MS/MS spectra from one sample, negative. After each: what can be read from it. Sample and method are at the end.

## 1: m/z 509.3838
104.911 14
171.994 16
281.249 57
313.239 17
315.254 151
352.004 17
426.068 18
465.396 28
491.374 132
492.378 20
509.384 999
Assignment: Likely formula C30H54O6 ([M-H]-, ion C30H53O6-). (p = 0.86).

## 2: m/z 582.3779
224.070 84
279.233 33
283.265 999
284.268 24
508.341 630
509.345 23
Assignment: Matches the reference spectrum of LPC 18:0: C26H54NO7P, ion [M+CH3COO]-. The spectrum gives chain length, not branching or attachment site. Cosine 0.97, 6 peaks.

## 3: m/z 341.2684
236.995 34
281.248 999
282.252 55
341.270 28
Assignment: Composition C20H37O4-; not identified further. (p = 0.98).

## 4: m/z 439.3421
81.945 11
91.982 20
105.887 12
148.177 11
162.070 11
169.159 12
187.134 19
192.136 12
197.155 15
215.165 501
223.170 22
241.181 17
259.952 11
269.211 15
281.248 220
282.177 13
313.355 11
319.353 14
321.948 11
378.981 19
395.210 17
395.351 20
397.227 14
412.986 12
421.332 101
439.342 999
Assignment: Likely formula C26H48O5 ([M-H]-, ion C26H47O5-). (p = 0.78).

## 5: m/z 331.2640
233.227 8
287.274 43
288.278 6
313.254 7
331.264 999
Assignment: Likely formula C22H36O2 ([M-H]-, ion C22H35O2-). (p = 1.00).
